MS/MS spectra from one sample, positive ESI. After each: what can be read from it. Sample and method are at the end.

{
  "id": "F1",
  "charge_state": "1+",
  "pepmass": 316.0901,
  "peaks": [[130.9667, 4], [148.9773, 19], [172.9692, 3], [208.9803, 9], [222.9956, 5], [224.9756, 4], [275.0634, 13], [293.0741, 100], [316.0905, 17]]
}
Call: Not annotated. Observed at 4.0 min.

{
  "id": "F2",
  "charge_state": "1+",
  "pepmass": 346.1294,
  "peaks": [[90.9772, 2], [150.9752, 3], [155.1071, 2], [160.1330, 2], [173.1172, 2], [211.1319, 2], [272.0923, 5, "C15H14NO4+"], [282.0728, 2], [296.0662, 3], [300.0522, 2], [300.0866, 84, "C16H14NO5+"], [305.1112, 14], [318.0971, 100, "C16H16NO6+"], [323.1216, 5]]
}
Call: C18H20NO6+; most likely C18H19NO6 as [M+H]+. No structure assigned. Observed at 4.2 min.

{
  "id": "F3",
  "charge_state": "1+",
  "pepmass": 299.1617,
  "peaks": [[83.0862, 31, "C6H11+"], [88.0124, 4], [95.0860, 4], [98.9845, 19, "H4O4P+"], [101.0965, 43, "C6H13O+"], [101.1027, 6], [125.0000, 6], [137.0969, 4], [143.0110, 18, "C2H8O5P+"], [143.0858, 4], [199.0730, 100, "C6H16O5P+"], [231.0743, 5], [243.0994, 5, "C8H20O6P+"], [276.0605, 8], [299.1616, 28, "C12H28O6P+ precursor"]]
}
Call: Formula C12H27O6P, ion [M+H]+. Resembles Bis(2-butoxyethyl) hydrogen phosphate (CCCCOCCOP(=O)(O)OCCOCCCC) but not peak for peak; possibly an isomer. Observed at 4.2 min.

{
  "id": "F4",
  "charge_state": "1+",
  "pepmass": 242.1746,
  "peaks": [[79.0550, 4], [81.0704, 19, "C6H9+"], [83.0860, 10, "C6H11+"], [91.0548, 7, "C7H7+"], [93.0705, 8, "C7H9+"], [95.0860, 29, "C7H11+"], [97.0654, 6, "C6H9O+"], [97.1018, 5, "C7H13+"], [99.0810, 3], [105.0702, 12, "C8H9+"], [107.0861, 8, "C8H11+"], [109.0652, 5, "C7H9O+"], [109.1015, 3], [111.0442, 4], [111.0805, 5, "C7H11O+"], [115.0758, 3], [119.0858, 19, "C9H11+"], [121.1015, 11, "C9H13+"], [123.0805, 15, "C8H11O+"], [127.0757, 3], [129.0701, 7, "C10H9+"], [133.1013, 20, "C10H13+"], [135.1165, 10, "C10H15+"], [137.0963, 3], [137.1326, 15, "C10H17+"], [147.1167, 10, "C11H15+"], [161.1324, 100, "C12H17+"], [163.1121, 2], [171.1168, 23, "C13H15+"], [179.1430, 62, "C12H19O+"], [189.1275, 35, "C13H17O+"], [207.1376, 31, "C13H19O2+"], [219.0188, 9], [224.1650, 6, "C13H22NO2+"], [225.1484, 29, "C13H21O3+"], [242.1719, 19]]
}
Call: The ion is C13H24NO3+. Observed at 4.3 min.

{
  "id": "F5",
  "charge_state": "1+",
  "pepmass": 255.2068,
  "peaks": [[79.0546, 1, "C6H7+"], [81.0703, 2, "C6H9+"], [84.9741, 1], [87.9427, 1], [93.0706, 2, "C7H9+"], [95.0861, 7, "C7H11+"], [109.1016, 2, "C8H13+"], [111.0807, 1, "C7H11O+"], [121.1010, 1, "C9H13+"], [219.1386, 1], [237.1966, 12, "C14H25N2O+"], [255.2068, 100, "C14H27N2O2+ precursor"]]
}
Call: Tentative composition C14H27N2O2+. Observed at 4.4 min.

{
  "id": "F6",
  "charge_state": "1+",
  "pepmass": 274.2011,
  "peaks": [[79.0551, 4, "C6H7+"], [81.0704, 25, "C6H9+"], [83.0862, 29, "C6H11+"], [85.0652, 6, "C5H9O+"], [91.0549, 6, "C7H7+"], [93.0705, 11, "C7H9+"], [95.0860, 71, "C7H11+"], [97.0654, 9, "C6H9O+"], [97.1018, 23, "C7H13+"], [99.0809, 4], [105.0704, 8, "C8H9+"], [109.1015, 41, "C8H13+"], [111.0808, 9, "C7H11O+"], [111.1171, 5, "C8H15+"], [115.0754, 5, "C6H11O2+"], [119.0860, 20, "C9H11+"], [121.1015, 7, "C9H13+"], [123.0807, 5, "C8H11O+"], [123.1173, 5, "C9H15+"], [125.0955, 4], [133.1013, 23, "C10H13+"], [135.1172, 6, "C10H15+"], [137.0962, 10, "C9H13O+"], [141.0913, 5, "C8H13O2+"], [147.1168, 17, "C11H15+"], [149.1326, 8, "C11H17+"], [151.1120, 4], [151.1485, 12, "C11H19+"], [175.1482, 100, "C13H19+"], [193.1588, 78, "C13H21O+"], [204.9337, 5], [211.1693, 64, "C13H23O2+"], [228.1958, 53, "C13H26NO2+"], [229.1801, 40, "C13H25O3+"], [232.9277, 6], [274.1998, 5, "C14H28NO4+ precursor"]]
}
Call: The ion is C14H28NO4+. Observed at 4.4 min.

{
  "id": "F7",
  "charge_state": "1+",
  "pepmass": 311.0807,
  "peaks": [[92.0499, 11, "C6H6N+ from *c1ccc(N)cc1"], [93.0577, 1], [108.0447, 33, "C6H6NO+"], [110.0603, 3, "C6H8NO+"], [127.0501, 2, "C5H7N2O2+"], [154.0611, 3, "C6H8N3O2+ from *Nc1cc(OC)nc(OC)n1"], [155.0688, 4], [156.0113, 58, "C6H6NO2S+ from *S(=O)(=O)c1ccc(N)cc1"], [156.0767, 71, "C6H10N3O2+ from *Nc1cc(OC)nc(OC)n1"], [173.0583, 4], [218.0229, 12, "C6H8N3O4S+ from *S(=O)(=O)Nc1cc(OC)nc(OC)n1"], [230.0797, 4], [236.0336, 2], [245.1031, 21, "C12H13N4O2+"], [311.0806, 100, "C12H15N4O4S+ precursor"]]
}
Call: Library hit: Sulfadimethoxine; C12H14N4O4S; [M+H]+; COc1cc(NS(=O)(=O)c2ccc(N)cc2)nc(OC)n1. Stereochemistry is not determined. Observed at 4.4 min.

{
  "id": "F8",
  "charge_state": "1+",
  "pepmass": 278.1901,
  "peaks": [[84.0814, 8, "C5H10N+"], [91.0547, 33, "C7H7+ benzyl/tropylium"], [105.0703, 27, "C8H9+"], [115.0545, 1, "C9H7+"], [117.0701, 25, "C9H9+"], [129.0700, 3, "C10H9+"], [141.0698, 1, "C11H9+"], [155.0855, 8, "C12H11+"], [178.0776, 3], [179.0855, 3, "C14H11+"], [191.0855, 16, "C15H11+"], [192.0936, 1], [193.1012, 2, "C15H13+"], [203.0853, 1], [204.0934, 2], [205.1012, 7, "C16H13+ from *C=C1c2ccccc2CCc2ccccc21"], [207.1173, 1, "C16H15+ from *C=C1c2ccccc2CCc2ccccc21"], [218.1090, 8, "C17H14+•"], [231.1164, 1], [233.1325, 44, "C18H17+"], [278.1902, 100, "C20H24N+ precursor"]]
}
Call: Amitriptyline, C20H23N, [M+H]+, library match (level 2). SMILES c12ccccc1C(=CCCN(C)C)c1ccccc1CC2. Observed at 4.8 min.

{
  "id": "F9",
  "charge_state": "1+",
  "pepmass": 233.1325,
  "peaks": [[91.0548, 31, "C7H7+"], [105.0703, 17, "C8H9+"], [115.0547, 1], [117.0701, 11, "C9H9+"], [129.0701, 1, "C10H9+"], [141.0701, 1], [155.0855, 6, "C12H11+"], [178.0776, 3, "C14H10+•"], [179.0856, 1], [191.0856, 12, "C15H11+"], [192.0934, 2], [203.0855, 3, "C16H11+"], [204.0935, 4, "C16H12+•"], [205.1013, 10, "C16H13+"], [217.1013, 1], [218.1091, 15, "C17H14+•"], [231.1174, 1], [233.1325, 100, "C18H17+ precursor"]]
}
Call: The ion is C18H17+. Observed at 4.8 min.

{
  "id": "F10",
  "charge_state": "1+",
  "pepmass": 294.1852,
  "peaks": [[80.9485, 1], [91.0548, 59, "C7H7+"], [101.0603, 2], [103.0546, 1], [105.0703, 41, "C8H9+"], [115.0550, 1], [117.0701, 49, "C9H9+"], [129.0708, 2], [141.0704, 2], [155.0855, 13, "C12H11+"], [178.0779, 5], [179.0861, 4], [191.0856, 24, "C15H11+"], [203.0849, 1], [204.0938, 2], [205.1015, 9, "C16H13+"], [218.1095, 12, "C17H14+•"], [233.1325, 100, "C18H17+"], [294.1846, 26, "C20H24NO+ precursor"]]
}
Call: The ion is C20H24NO+. Class: Dibenzocycloheptenes. Observed at 4.9 min.

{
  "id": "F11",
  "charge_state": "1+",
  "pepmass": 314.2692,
  "peaks": [[79.0548, 2], [81.0705, 7, "C6H9+"], [83.0860, 9, "C6H11+"], [90.9771, 3], [95.0860, 19, "C7H11+"], [97.1015, 10, "C7H13+"], [98.0971, 4, "C6H12N+"], [118.9053, 2], [122.0969, 2], [123.0811, 2], [126.0916, 18, "C7H12NO+"], [140.1070, 38, "C8H14NO+"], [144.1020, 42, "C7H14NO2+"], [156.1748, 41, "C10H22N+"], [158.1176, 100, "C8H16NO2+"], [170.1907, 11, "C11H24N+"], [196.2063, 6, "C13H26N+"], [232.0656, 2], [246.2226, 4, "C17H28N+"], [272.8684, 2], [273.1212, 11], [291.1314, 4], [296.2585, 8, "C18H34NO2+"], [299.8228, 2], [314.2725, 12, "C18H36NO3+ precursor"]]
}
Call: The ion is C18H36NO3+. Observed at 5.1 min.

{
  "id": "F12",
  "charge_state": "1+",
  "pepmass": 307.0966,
  "peaks": [[81.0703, 2], [83.0504, 1], [90.9773, 4], [93.0706, 2], [96.0445, 2], [109.0652, 2], [111.0439, 2], [121.0287, 100, "C7H5O2+"], [133.1005, 2], [187.1470, 2], [213.0548, 44, "C13H9O3+"], [213.0753, 3], [222.0831, 2], [275.2202, 6], [284.0822, 2], [289.2302, 3], [289.2639, 3], [307.0964, 72, "C19H15O4+ precursor"]]
}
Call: C19H15O4+; most likely C19H14O4 as [M+H]+. No structure assigned. Class: Benzene and substituted derivatives. Observed at 5.2 min.
Candidates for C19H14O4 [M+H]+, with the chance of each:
- 11% O=C(c1ccc(O)cc1)c1ccc(O)cc1-c1ccc(O)cc1
- 4% [4-(4-hydroxyphenoxy)phenyl]-(4-hydroxyphenyl)methanone, O=C(c1ccc(O)cc1)c1ccc(Oc2ccc(O)cc2)cc1
- 3% O=C(c1ccc(O)cc1)c1ccc(O)c(-c2ccc(O)cc2)c1
- 82% something else

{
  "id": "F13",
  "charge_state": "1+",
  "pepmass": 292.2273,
  "peaks": [[85.0655, 3, "C5H9O+"], [93.0706, 1, "C7H9+"], [95.0862, 4, "C7H11+"], [108.0448, 14, "C6H6NO+"], [113.0961, 1, "C7H13O+"], [127.0757, 2, "C7H11O2+"], [141.0911, 3, "C8H13O2+"], [159.1021, 3], [179.2165, 1], [180.1021, 2, "C10H14NO2+"], [194.7983, 1], [201.1117, 6], [215.1282, 3], [218.1905, 5, "C15H24N+"], [220.2067, 1, "C15H26N+"], [246.2218, 12, "C17H28N+"], [259.8294, 1], [274.1460, 1], [274.2176, 11, "C18H28NO+"], [274.2506, 2], [292.2284, 100, "C18H30NO2+ precursor"]]
}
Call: The ion is C18H30NO2+. Observed at 5.3 min.

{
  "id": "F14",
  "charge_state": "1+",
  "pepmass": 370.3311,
  "peaks": [[81.0705, 8, "C6H9+"], [83.0861, 4], [84.0812, 2], [93.0703, 3], [95.0860, 9, "C7H11+"], [97.1018, 3], [100.1124, 2], [107.0858, 3], [109.1016, 3], [121.1014, 2], [128.1435, 100, "C8H18N+"], [133.1015, 2], [142.1591, 57, "C9H20N+"], [149.1335, 3], [156.1750, 2], [161.1322, 2], [175.1479, 2], [178.1601, 2], [179.1427, 2], [196.1697, 54, "C12H22NO+"], [197.1726, 2], [210.1853, 32, "C13H24NO+"], [214.1801, 82, "C12H24NO2+"], [228.1958, 46, "C13H26NO2+"], [265.0960, 2], [277.3354, 2], [291.0937, 2], [299.2734, 2], [302.1561, 6], [311.1546, 3], [329.1443, 31], [334.2380, 3], [335.2924, 3], [344.6779, 2], [347.0433, 8], [370.3304, 10, "C22H44NO3+ precursor"]]
}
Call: C22H44NO3+; most likely C22H43NO3 as [M+H]+. No structure assigned. Observed at 5.4 min.

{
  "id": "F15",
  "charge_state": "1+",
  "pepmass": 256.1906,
  "peaks": [[79.0549, 2], [81.0705, 1], [83.0862, 1], [88.0764, 2], [89.0602, 13], [95.0862, 1], [105.0703, 100, "C8H9+"], [109.1020, 1], [117.0914, 4], [135.1017, 49, "C6H15O3+"], [142.1593, 1], [144.1747, 2], [198.2218, 11], [211.2059, 1], [233.0361, 2], [238.1868, 2]]
}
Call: The ion is C14H26NO3+. Observed at 5.5 min.

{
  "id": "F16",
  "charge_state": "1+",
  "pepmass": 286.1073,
  "peaks": [[81.0700, 1], [83.0858, 1], [95.0856, 1], [118.0865, 3], [184.1116, 1], [212.1071, 4, "C14H14NO+"], [226.2528, 6], [250.1869, 1], [251.2019, 1], [268.0968, 100, "C16H14NO3+"], [268.1986, 2], [286.1074, 59, "C16H16NO4+ precursor"]]
}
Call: The ion is C16H16NO4+. Observed at 5.6 min.

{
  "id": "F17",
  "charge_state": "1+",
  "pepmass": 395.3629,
  "peaks": [[79.0546, 1], [81.0706, 2], [83.0861, 1], [93.0703, 1], [95.0861, 2], [97.1015, 1], [107.0859, 1], [110.0963, 1], [121.1014, 2], [124.1122, 1], [135.1166, 1], [138.1279, 1], [163.1479, 2], [180.1747, 6, "C12H22N+"], [197.2012, 60, "C12H25N2+"], [198.1852, 5, "C12H24NO+"], [218.9953, 1], [327.1852, 2], [377.3526, 41, "C24H45N2O+"], [395.3632, 100, "C24H47N2O2+ precursor"]]
}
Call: Tentative composition C24H47N2O2+. Observed at 5.7 min.

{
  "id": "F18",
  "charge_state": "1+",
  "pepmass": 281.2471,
  "peaks": [[79.0548, 16, "C6H7+"], [81.0705, 71, "C6H9+"], [83.0862, 28, "C6H11+"], [85.0654, 15, "C5H9O+"], [85.1017, 19], [91.0549, 7, "C7H7+"], [93.0704, 26, "C7H9+"], [95.0860, 100, "C7H11+"], [97.0652, 6, "C6H9O+"], [97.1017, 14, "C7H13+"], [99.0808, 15], [105.0703, 12, "C8H9+"], [107.0860, 24, "C8H11+"], [109.1015, 69, "C8H13+"], [111.0809, 10, "C7H11O+"], [113.0966, 14], [119.0857, 17, "C9H11+"], [121.1014, 34, "C9H13+"], [123.1171, 20, "C9H15+"], [125.0962, 6, "C8H13O+"], [127.1122, 13], [133.1010, 17, "C10H13+"], [135.1168, 23, "C10H15+"], [147.1169, 18, "C11H15+"], [149.1327, 23, "C11H17+"], [161.1325, 12], [163.1479, 14, "C12H19+"], [175.1482, 9], [189.1643, 9], [217.1952, 7], [235.2057, 7], [245.2261, 20, "C18H29+"], [263.1643, 10], [263.2007, 9], [263.2367, 12, "C18H31O+"], [281.2511, 51, "C18H33O2+ precursor"]]
}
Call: [M+H]+ of C18H32O2. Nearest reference: FA 18:2; the fit is partial. Observed at 5.8 min.

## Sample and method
MS platform: Q Exactive
Preparation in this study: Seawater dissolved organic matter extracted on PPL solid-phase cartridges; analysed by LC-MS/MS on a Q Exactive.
Sample: run type: pooled QC
Dataset: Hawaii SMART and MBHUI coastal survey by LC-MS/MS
Keywords: DOM, Hawaii, Non-targeted LC-MS/MS
MassIVE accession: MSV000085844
